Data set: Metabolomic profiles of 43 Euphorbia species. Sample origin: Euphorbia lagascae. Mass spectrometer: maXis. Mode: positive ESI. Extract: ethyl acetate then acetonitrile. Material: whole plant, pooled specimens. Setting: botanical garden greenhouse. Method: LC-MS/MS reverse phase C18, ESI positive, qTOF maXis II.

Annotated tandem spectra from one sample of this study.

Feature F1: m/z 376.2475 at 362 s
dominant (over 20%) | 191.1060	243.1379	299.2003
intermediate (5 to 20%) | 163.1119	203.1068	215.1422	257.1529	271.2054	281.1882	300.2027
Unknown.

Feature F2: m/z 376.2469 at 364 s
dominant (over 20%) | 191.1057 [C12H15O2+ loss of C10H19NO2]	243.1373 [C16H19O2+ loss of C6H15NO2]	299.1998 [C20H27O2+ loss of C2H7NO2]
intermediate (5 to 20%) | 109.1006 [C8H13+]	203.1071	215.1422 [C15H19O+ loss of C7H15NO3]	257.1526 [C17H21O2+ loss of C5H13NO2]	271.2045 [C19H27O+ loss of C3H7NO3]	281.1881 [C20H25O+ loss of C2H9NO3]	300.2036
Ion C22H34NO4+, likely [M+NH4]+ of C22H30O4; structure open. Likely class: Prenol lipids.

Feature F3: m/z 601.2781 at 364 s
dominant (over 20%) | 131.0488 [C9H7O+]	275.1268 [C16H19O4+]	295.1682 [C20H23O2+]	301.1782 [C19H25O3+]	313.1789 [C20H25O3+]	331.1895 [C20H27O4+]
intermediate (5 to 20%) | 105.0329 [C7H5O+]	257.1174	267.1729 [C19H23O+]	283.1693
Ion C36H41O8+, likely [M+H]+ of C36H40O8; structure open. Likely class: Prenol lipids.

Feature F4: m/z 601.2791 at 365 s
dominant (over 20%) | 131.0486 [C9H7O+]	275.1270 [C16H19O4+]	283.1689	295.1682 [C20H23O2+]	301.1793	313.1789 [C20H25O3+]
intermediate (5 to 20%) | 105.0325 [C7H5O+]	257.1162 [C16H17O3+]	267.1735 [C19H23O+]	331.1902
Ion C36H41O8+, likely [M+H]+ of C36H40O8; structure open. Likely class: Prenol lipids.

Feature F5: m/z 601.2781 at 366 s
dominant (over 20%) | 131.0487 [C9H7O+]	275.1266 [C16H19O4+]	295.1683 [C20H23O2+]	301.1793	313.1787 [C20H25O3+]
intermediate (5 to 20%) | 105.0334 [C7H5O+]	211.1103 [C15H15O+]	257.1162 [C16H17O3+]	283.1677 [C19H23O2+]	331.1883 [C20H27O4+]
Ion C36H41O8+, likely [M+H]+ of C36H40O8; structure open. Likely class: Prenol lipids.

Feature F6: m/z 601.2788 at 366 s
dominant (over 20%) | 131.0486 [C9H7O+]	275.1271 [C16H19O4+]	295.1681 [C20H23O2+]	301.1779 [C19H25O3+]	313.1787 [C20H25O3+]	331.1891 [C20H27O4+]
intermediate (5 to 20%) | 105.0328 [C7H5O+]	257.1160 [C16H17O3+]	267.1731 [C19H23O+]	283.1693
Ion C36H41O8+, likely [M+H]+ of C36H40O8; structure open. Likely class: Prenol lipids.

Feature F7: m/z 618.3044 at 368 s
dominant (over 20%) | 105.0328 [C7H5O+]	131.0489 [C9H7O+]	267.1730 [C19H23O+]	275.1278 [C19H17NO+•]	295.1683 [C20H23O2+]	313.1790 [C20H25O3+]
intermediate (5 to 20%) | 277.1567 [C20H21O+]	283.1672 [C19H23O2+]	301.1780 [C19H25O3+]	331.1882 [C20H27O4+]
Composition C36H44NO8+; not identified further. Likely class: Prenol lipids.

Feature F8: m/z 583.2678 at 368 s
dominant (over 20%) | 105.0322 [C7H5O+]	131.0488 [C9H7O+]	267.1735 [C19H23O+]	295.1676 [C20H23O2+]	313.1789 [C20H25O3+]
intermediate (5 to 20%) | 239.1792	277.1580 [C20H21O+]	285.1840 [C19H25O2+]	314.1846	417.2084
Composition C36H39O7+; not identified further.

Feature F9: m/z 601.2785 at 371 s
dominant (over 20%) | 131.0486 [C9H7O+]	275.1267 [C16H19O4+]	283.1672 [C19H23O2+]	295.1685 [C20H23O2+]	301.1787 [C19H25O3+]	313.1782 [C20H25O3+]	331.1890 [C20H27O4+]
intermediate (5 to 20%) | 105.0334 [C7H5O+]	211.1108 [C15H15O+]	267.1743
Ion C36H41O8+, likely [M+H]+ of C36H40O8; structure open. Likely class: Prenol lipids.

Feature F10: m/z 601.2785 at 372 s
dominant (over 20%) | 131.0488 [C9H7O+]	275.1267 [C16H19O4+]	283.1690	295.1686 [C20H23O2+]	301.1792	313.1791 [C20H25O3+]
intermediate (5 to 20%) | 105.0325 [C7H5O+]	211.1109 [C15H15O+]	257.1161 [C16H17O3+]	331.1896 [C20H27O4+]
Ion C36H41O8+, likely [M+H]+ of C36H40O8; structure open. Likely class: Prenol lipids.

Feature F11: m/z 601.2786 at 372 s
dominant (over 20%) | 105.0326 [C7H5O+]	131.0486 [C9H7O+]	275.1277	283.1677 [C19H23O2+]	283.2051	295.1676 [C20H23O2+]	301.1784 [C19H25O3+]	313.1790 [C20H25O3+]	331.1899
intermediate (5 to 20%) | 211.1120
Ion C36H41O8+, likely [M+H]+ of C36H40O8; structure open. Likely class: Prenol lipids.

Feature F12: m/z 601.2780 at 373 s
dominant (over 20%) | 105.0331 [C7H5O+]	131.0490 [C9H7O+]	275.1265 [C16H19O4+]	283.1679 [C19H23O2+]	283.2027 [C20H27O+]	295.1682 [C20H23O2+]	301.1784 [C19H25O3+]	313.1780 [C20H25O3+]	331.1890 [C20H27O4+]	343.2263
Ion C36H41O8+, likely [M+H]+ of C36H40O8; structure open. Likely class: Prenol lipids.

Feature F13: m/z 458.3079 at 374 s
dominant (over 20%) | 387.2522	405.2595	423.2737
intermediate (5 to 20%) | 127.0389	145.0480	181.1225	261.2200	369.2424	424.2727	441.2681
Not annotated.

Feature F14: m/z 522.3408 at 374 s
dominant (over 20%) | 165.0903 [C10H13O2+]	205.1219 [C13H17O2+]	221.1157 [C13H17O3+]
intermediate (5 to 20%) | 107.0847 [C8H11+]	125.0956 [C8H13O+]	177.0903 [C11H13O2+]	231.1364 [C15H19O2+]	243.1377	419.2913	453.2987
Ion C29H48NO7+, likely [M+NH4]+ of C29H44O7; structure open.

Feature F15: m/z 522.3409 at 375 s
dominant (over 20%) | 165.0902 [C10H13O2+]	205.1224	221.1164 [C13H17O3+]
intermediate (5 to 20%) | 107.0844 [C8H11+]	125.0950 [C8H13O+]	159.1157 [C12H15+]	177.0917	231.1365 [C15H19O2+]	243.1359 [C16H19O2+]	453.3028 [C25H43NO6+•]
Ion C29H48NO7+, likely [M+NH4]+ of C29H44O7; structure open.

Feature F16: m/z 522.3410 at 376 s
dominant (over 20%) | 125.0954 [C8H13O+]	165.0903 [C10H13O2+]	205.1217 [C13H17O2+]	243.1368 [C16H19O2+]
intermediate (5 to 20%) | 107.0846 [C8H11+]	159.1150 [C12H15+]	177.0897 [C11H13O2+]	231.1385	419.2900	453.2999
Ion C29H48NO7+, likely [M+NH4]+ of C29H44O7; structure open.

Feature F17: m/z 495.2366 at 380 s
dominant (over 20%) | 105.0331 [C7H5O+]	249.1631 [C19H21+]	251.1787 [C19H23+]	267.1736 [C19H23O+]	295.1679 [C20H23O2+]	313.1786 [C20H25O3+ loss of C9H10O4]	389.2096 [C26H29O3+ loss of C3H6O4]	417.2050 [C27H29O4+ loss of C2H6O3]	435.2150 [C27H31O5+ loss of C2H4O2]
intermediate (5 to 20%) | 201.1267 [C14H17O+]
Composition C29H35O7+; not identified further. Likely class: Prenol lipids.

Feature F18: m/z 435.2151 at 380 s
dominant (over 20%) | 105.0331 [C7H5O+]	249.1618 [C19H21+ loss of C8H10O5]	267.1725 [C19H23O+ loss of C8H8O4]	295.1674 [C20H23O2+ loss of C7H8O3]	389.2089 [C26H29O3+ loss of CH2O2]	417.2114	435.2158 [C27H31O5+ precursor]
intermediate (5 to 20%) | 239.1821	251.1819	313.1757 [C20H25O3+ loss of C7H6O2]
Composition C27H31O5+; not identified further.

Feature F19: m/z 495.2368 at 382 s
dominant (over 20%) | 105.0332 [C7H5O+]	249.1631 [C19H21+]	251.1783 [C19H23+]	267.1738	295.1685 [C20H23O2+]	313.1786 [C20H25O3+ loss of C9H10O4]	389.2104	417.2044 [C27H29O4+ loss of C2H6O3]	435.2160
intermediate (5 to 20%) | 418.2072
Composition C29H35O7+; not identified further. Likely class: Prenol lipids.

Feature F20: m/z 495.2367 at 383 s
dominant (over 20%) | 105.0332 [C7H5O+]	249.1626 [C19H21+]	251.1787 [C19H23+]	267.1739	295.1683 [C20H23O2+]	313.1787 [C20H25O3+ loss of C9H10O4]	389.2097 [C26H29O3+ loss of C3H6O4]	417.2046 [C27H29O4+ loss of C2H6O3]	435.2146 [C27H31O5+ loss of C2H4O2]
intermediate (5 to 20%) | 418.2095
Composition C29H35O7+; not identified further. Likely class: Prenol lipids.

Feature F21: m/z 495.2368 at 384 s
dominant (over 20%) | 105.0333 [C7H5O+]	249.1635	251.1791	267.1736 [C19H23O+]	295.1684 [C20H23O2+]	313.1784 [C20H25O3+ loss of C9H10O4]	389.2090 [C26H29O3+ loss of C3H6O4]	417.2050 [C27H29O4+ loss of C2H6O3]	435.2144 [C27H31O5+ loss of C2H4O2]
intermediate (5 to 20%) | 418.2079
Composition C29H35O7+; not identified further. Likely class: Prenol lipids.

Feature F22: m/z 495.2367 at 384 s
dominant (over 20%) | 105.0331 [C7H5O+]	249.1632 [C19H21+]	251.1786 [C19H23+]	267.1736 [C19H23O+]	295.1684 [C20H23O2+]	313.1796	389.2104	417.2048 [C27H29O4+ loss of C2H6O3]	435.2155 [C27H31O5+ loss of C2H4O2]
intermediate (5 to 20%) | 418.2073
Composition C29H35O7+; not identified further. Likely class: Prenol lipids.

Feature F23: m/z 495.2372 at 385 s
dominant (over 20%) | 105.0330 [C7H5O+]	249.1631 [C19H21+]	251.1777 [C19H23+]	267.1742	295.1686 [C20H23O2+]	313.1798	389.2107	417.2053	435.2147 [C27H31O5+ loss of C2H4O2]
intermediate (5 to 20%) | 418.2083
Composition C29H35O7+; not identified further. Likely class: Prenol lipids.

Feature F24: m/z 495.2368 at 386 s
dominant (over 20%) | 105.0333 [C7H5O+]	249.1634	251.1790	267.1734 [C19H23O+]	295.1686 [C20H23O2+]	313.1777 [C20H25O3+ loss of C9H10O4]	389.2103 [C26H29O3+ loss of C3H6O4]	417.2047 [C27H29O4+ loss of C2H6O3]	435.2155 [C27H31O5+ loss of C2H4O2]
intermediate (5 to 20%) | 418.2068
Composition C29H35O7+; not identified further. Likely class: Prenol lipids.

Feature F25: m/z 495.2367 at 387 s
dominant (over 20%) | 105.0330 [C7H5O+]	249.1629 [C19H21+]	251.1795	267.1734 [C19H23O+]	295.1682 [C20H23O2+]	313.1790 [C20H25O3+ loss of C9H10O4]	389.2101 [C26H29O3+ loss of C3H6O4]	417.2051 [C27H29O4+ loss of C2H6O3]	435.2151 [C27H31O5+ loss of C2H4O2]
intermediate (5 to 20%) | 418.2076
Composition C29H35O7+; not identified further. Likely class: Prenol lipids.

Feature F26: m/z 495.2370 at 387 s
dominant (over 20%) | 105.0329 [C7H5O+]	249.1631 [C19H21+]	251.1785 [C19H23+]	267.1735 [C19H23O+]	295.1682 [C20H23O2+]	313.1786 [C20H25O3+ loss of C9H10O4]	389.2095 [C26H29O3+ loss of C3H6O4]	417.2046 [C27H29O4+ loss of C2H6O3]	435.2151 [C27H31O5+ loss of C2H4O2]
intermediate (5 to 20%) | 418.2081
Composition C29H35O7+; not identified further. Likely class: Prenol lipids.

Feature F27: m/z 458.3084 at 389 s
dominant (over 20%) | 127.0389 [C6H7O3+]	423.2723 [C24H39O6+ loss of H2O + NH3]
intermediate (5 to 20%) | 99.0430 [C5H7O2+]	109.0298	145.0487 [C6H9O4+]	181.1215 [C11H17O2+]	259.2088	261.2196 [C18H29O+ loss of C6H15NO6]	405.2695	424.2769
Ion C24H44NO7+, likely [M+NH4]+ of C24H40O7; structure open.

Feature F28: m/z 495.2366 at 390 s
dominant (over 20%) | 105.0333 [C7H5O+]	249.1624 [C19H21+]	251.1789 [C19H23+]	267.1740	295.1684 [C20H23O2+]	313.1794	389.2098 [C26H29O3+ loss of C3H6O4]	417.2045 [C27H29O4+ loss of C2H6O3]	435.2149 [C27H31O5+ loss of C2H4O2]
intermediate (5 to 20%) | 418.2091
Composition C29H35O7+; not identified further. Likely class: Prenol lipids.

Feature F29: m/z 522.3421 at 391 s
dominant (over 20%) | 165.0899 [C10H13O2+]	221.1154 [C13H17O3+]	231.1377	487.3011 [C29H43O6+ loss of H2O + NH3]
intermediate (5 to 20%) | 107.0845 [C8H11+]	133.0995	149.0957 [C10H13O+]	177.0909	203.1090	205.1205 [C13H17O2+]
Ion C29H48NO7+, likely [M+NH4]+ of C29H44O7; structure open.

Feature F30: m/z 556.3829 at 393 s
dominant (over 20%) | 93.0692 [C7H9+]	107.0832	109.1007 [C8H13+]	119.0853 [C9H11+]	125.0955 [C8H13O+]	133.1019	145.1000 [C11H13+]	147.1155	159.1171	556.3783 [C30H54NO8+ precursor]
Ion C30H54NO8+, likely [M+NH4]+ of C30H50O8; structure open. Likely class: Prenol lipids.
